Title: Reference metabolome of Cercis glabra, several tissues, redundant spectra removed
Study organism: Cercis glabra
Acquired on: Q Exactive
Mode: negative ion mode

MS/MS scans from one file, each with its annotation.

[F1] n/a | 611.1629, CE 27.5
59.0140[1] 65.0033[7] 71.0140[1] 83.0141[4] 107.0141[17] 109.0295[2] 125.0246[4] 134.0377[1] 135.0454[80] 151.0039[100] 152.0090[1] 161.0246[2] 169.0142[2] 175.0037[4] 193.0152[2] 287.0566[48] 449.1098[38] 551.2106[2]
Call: Ion C27H31O16-, likely [M-H]- of C27H32O16; structure open. Estimated probability 0.99.
Candidates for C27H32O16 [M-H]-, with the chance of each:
eriodictoyl-7-O-sophoroside, O=C1CC(c2ccc(O)c(O)c2)Oc2cc(OC3OC(CO)C(O)C(O)C3OC3OC(CO)C(O)C(O)C3O)cc(O)c21: 5%
O=C1CC(c2ccc(O)c(OC3OC(CO)C(O)C(O)C3O)c2)Oc2cc(OC3OC(CO)C(O)C(O)C3O)cc(O)c21 (in silico): 5%
O=C1CC(c2ccc(OC3OC(CO)C(O)C(O)C3O)c(O)c2)Oc2cc(OC3OC(CO)C(O)C(O)C3O)cc(O)c21: 4%
none of these: 86%
Peaks:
m/z 65.0033 C4HO-
m/z 83.0141 C4H3O2-
m/z 125.0246 C6H5O3-
m/z 135.0454 C8H7O2-
m/z 287.0566 C15H11O6-
m/z 449.1098 C21H21O11-

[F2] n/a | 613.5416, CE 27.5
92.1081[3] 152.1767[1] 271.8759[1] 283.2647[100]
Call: Ion formula C37H73O6-; adduct and structure open. Estimated probability 0.95.
Peaks:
m/z 283.2647 C18H35O2-

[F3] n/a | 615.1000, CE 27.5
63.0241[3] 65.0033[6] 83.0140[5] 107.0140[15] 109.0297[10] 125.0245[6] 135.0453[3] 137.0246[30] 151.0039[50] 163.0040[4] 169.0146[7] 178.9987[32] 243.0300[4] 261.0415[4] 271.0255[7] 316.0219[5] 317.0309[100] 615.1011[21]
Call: [M-H]- of Gallomyricitrin (C28H24O16); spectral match. c1c(O)cc(O)c2c(=O)c(OC3OC(C)C(O)C(O)C3OC(=O)c3cc(O)c(O)c(O)c3)c(-c3cc(O)c(O)c(O)c3)oc12 A positional isomer or stereoisomer could give the same spectrum.
Peaks:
m/z 63.0241 C5H3-
m/z 65.0033 C4HO-
m/z 83.0140 C4H3O2-
m/z 109.0297 C6H5O2-
m/z 125.0245 C6H5O3-
m/z 137.0246 C7H5O3-
m/z 169.0146 C7H5O5-
m/z 243.0300 C13H7O5-
m/z 261.0415 C13H9O6-
m/z 317.0309 C15H9O8-
m/z 615.1011 C28H23O16- (precursor)

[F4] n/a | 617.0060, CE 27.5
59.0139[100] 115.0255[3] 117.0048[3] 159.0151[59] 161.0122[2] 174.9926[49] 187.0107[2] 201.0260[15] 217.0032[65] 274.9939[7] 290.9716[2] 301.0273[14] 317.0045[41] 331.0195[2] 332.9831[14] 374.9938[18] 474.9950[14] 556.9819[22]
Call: Unassigned.

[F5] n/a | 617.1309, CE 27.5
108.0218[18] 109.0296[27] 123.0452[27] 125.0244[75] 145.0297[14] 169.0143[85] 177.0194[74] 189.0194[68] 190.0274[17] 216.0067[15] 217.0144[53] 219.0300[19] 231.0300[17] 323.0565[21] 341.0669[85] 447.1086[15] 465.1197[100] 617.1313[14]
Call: Ion C32H25O13-, likely [M-H]- of C32H26O13; structure open. Estimated probability 1.00.
Peaks:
m/z 108.0218 C6H4O2-•
m/z 109.0296 C6H5O2-
m/z 123.0452 C7H7O2-
m/z 125.0244 C6H5O3-
m/z 145.0297 C9H5O2-
m/z 169.0143 C7H5O5-
m/z 177.0194 C9H5O4-
m/z 190.0274 C10H6O4-•
m/z 219.0300 C11H7O5-
m/z 231.0300 C12H7O5-
m/z 323.0565 C18H11O6-
m/z 341.0669 C18H13O7-
m/z 447.1086 C25H19O8-
m/z 465.1197 C25H21O9-
m/z 617.1313 C32H25O13- (precursor)

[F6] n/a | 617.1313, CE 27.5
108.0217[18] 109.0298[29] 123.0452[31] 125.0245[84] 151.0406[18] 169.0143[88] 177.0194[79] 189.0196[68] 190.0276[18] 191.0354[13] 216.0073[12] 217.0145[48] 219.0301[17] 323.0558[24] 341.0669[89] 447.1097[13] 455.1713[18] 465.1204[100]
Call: Ion C32H25O13-, likely [M-H]- of C32H26O13; structure open. Estimated probability 0.99.
Peaks:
m/z 108.0217 C6H4O2-•
m/z 109.0298 C6H5O2-
m/z 123.0452 C7H7O2-
m/z 125.0245 C6H5O3-
m/z 151.0406 C8H7O3-
m/z 169.0143 C7H5O5-
m/z 177.0194 C9H5O4-
m/z 190.0276 C10H6O4-•
m/z 191.0354 C10H7O4-
m/z 219.0301 C11H7O5-
m/z 323.0558 C18H11O6-
m/z 341.0669 C18H13O7-
m/z 447.1097 C25H19O8-
m/z 465.1204 C25H21O9-

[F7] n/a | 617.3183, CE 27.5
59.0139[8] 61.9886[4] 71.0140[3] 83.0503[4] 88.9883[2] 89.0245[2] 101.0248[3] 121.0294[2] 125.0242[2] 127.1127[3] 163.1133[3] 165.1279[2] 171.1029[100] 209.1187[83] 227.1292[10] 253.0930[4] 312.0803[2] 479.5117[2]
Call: Ion C30H49O13-, likely [M-H]- of C30H50O13; structure open. Likely class: Fatty Acyls. Estimated probability 0.90.
Peaks:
m/z 59.0139 C2H3O2-
m/z 171.1029 C9H15O3-
m/z 209.1187 C12H17O3-
m/z 227.1292 C12H19O4-
m/z 253.0930 C9H17O8-

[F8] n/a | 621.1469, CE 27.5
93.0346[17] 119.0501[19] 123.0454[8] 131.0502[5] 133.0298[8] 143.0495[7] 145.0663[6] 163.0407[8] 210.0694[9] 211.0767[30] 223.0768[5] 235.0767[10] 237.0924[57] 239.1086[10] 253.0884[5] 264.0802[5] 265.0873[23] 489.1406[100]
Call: Best ion formula, uncertain: C28H29O16-. Estimated probability 0.57.
Peaks:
m/z 93.0346 C6H5O-
m/z 119.0501 C8H7O-
m/z 123.0454 C7H7O2-
m/z 131.0502 C9H7O-
m/z 133.0298 C8H5O2-
m/z 143.0495 C10H7O-
m/z 145.0663 C10H9O-
m/z 163.0407 C9H7O3-
m/z 211.0767 C14H11O2-
m/z 223.0768 C15H11O2-
m/z 235.0767 C16H11O2-
m/z 237.0924 C16H13O2-
m/z 239.1086 C16H15O2-
m/z 253.0884 C16H13O3-
m/z 265.0873 C17H13O3-
m/z 489.1406 C24H25O11-

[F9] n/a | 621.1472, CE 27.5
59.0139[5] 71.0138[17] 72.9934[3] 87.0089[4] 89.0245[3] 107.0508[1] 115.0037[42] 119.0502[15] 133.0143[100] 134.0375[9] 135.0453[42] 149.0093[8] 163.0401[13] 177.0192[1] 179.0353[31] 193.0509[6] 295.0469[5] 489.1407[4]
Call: Ion C28H29O16-, likely [M-H]- of C28H30O16; structure open. Estimated probability 0.94.
Peaks:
m/z 59.0139 C2H3O2-
m/z 71.0138 C3H3O2-
m/z 115.0037 C4H3O4-
m/z 119.0502 C8H7O-
m/z 133.0143 C4H5O5-
m/z 135.0453 C8H7O2-
m/z 149.0093 C4H5O6-
m/z 163.0401 C9H7O3-
m/z 179.0353 C9H7O4-
m/z 193.0509 C10H9O4-
m/z 295.0469 C13H11O8-
m/z 489.1407 C24H25O11-

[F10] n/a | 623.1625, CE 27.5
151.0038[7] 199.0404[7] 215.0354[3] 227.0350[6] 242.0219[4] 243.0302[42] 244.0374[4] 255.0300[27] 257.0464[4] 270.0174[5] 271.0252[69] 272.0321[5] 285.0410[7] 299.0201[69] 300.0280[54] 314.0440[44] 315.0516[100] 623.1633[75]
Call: [M-H]-, C28H32O16, COc1cc(-c2oc3cc(O)cc(O)c3c(=O)c2OC2OC(COC3OC(C)C(O)C(O)C3O)C(O)C(O)C2O)ccc1O, isorhamnetin-3-O-rutinoside [level 2] Could also be COc1cc(-c2oc3cc(O)cc(O)c3c(=O)c2OCC2OC(OC3OC(C)C(O)C(O)C3O)C(O)C(O)C2O)ccc1O.
Peaks:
m/z 199.0404 C12H7O3-
m/z 215.0354 C12H7O4-
m/z 227.0350 C13H7O4-
m/z 243.0302 C13H7O5-
m/z 257.0464 C14H9O5-
m/z 285.0410 C15H9O6-
m/z 300.0280 C15H8O7-•
m/z 314.0440 C16H10O7-•
m/z 315.0516 C16H11O7-
m/z 623.1633 C28H31O16- (precursor)

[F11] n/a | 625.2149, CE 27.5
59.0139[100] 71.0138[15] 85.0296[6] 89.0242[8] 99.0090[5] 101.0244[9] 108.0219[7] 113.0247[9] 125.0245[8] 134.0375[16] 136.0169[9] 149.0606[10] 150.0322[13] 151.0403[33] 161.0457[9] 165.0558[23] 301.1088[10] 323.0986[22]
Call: Ion C29H37O15-, likely [M-H]- of C29H38O15; structure open. Estimated probability 0.99.
Peaks:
m/z 59.0139 C2H3O2-
m/z 71.0138 C3H3O2-
m/z 85.0296 C4H5O2-
m/z 89.0242 C3H5O3-
m/z 99.0090 C4H3O3-
m/z 101.0244 C4H5O3-
m/z 113.0247 C5H5O3-
m/z 125.0245 C6H5O3-
m/z 134.0375 C8H6O2-•
m/z 149.0606 C9H9O2-
m/z 150.0322 C8H6O3-•
m/z 151.0403 C8H7O3-
m/z 161.0457 C6H9O5-
m/z 165.0558 C9H9O3-
m/z 301.1088 C17H17O5-
m/z 323.0986 C12H19O10-

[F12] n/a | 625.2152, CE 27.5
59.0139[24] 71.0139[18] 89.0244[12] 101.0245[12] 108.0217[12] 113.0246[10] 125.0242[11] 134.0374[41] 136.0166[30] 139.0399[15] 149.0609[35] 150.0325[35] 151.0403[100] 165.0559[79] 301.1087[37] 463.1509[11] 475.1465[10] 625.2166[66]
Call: Ion C29H37O15-, likely [M-H]- of C29H38O15; structure open. Estimated probability 0.96.
Peaks:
m/z 59.0139 C2H3O2-
m/z 71.0139 C3H3O2-
m/z 89.0244 C3H5O3-
m/z 101.0245 C4H5O3-
m/z 108.0217 C6H4O2-•
m/z 113.0246 C5H5O3-
m/z 125.0242 C6H5O3-
m/z 134.0374 C8H6O2-•
m/z 136.0166 C7H4O3-•
m/z 139.0399 C7H7O3-
m/z 149.0609 C9H9O2-
m/z 150.0325 C8H6O3-•
m/z 151.0403 C8H7O3-
m/z 165.0559 C9H9O3-
m/z 301.1087 C17H17O5-
m/z 475.1465 C20H27O13-
m/z 625.2166 C29H37O15- (precursor)
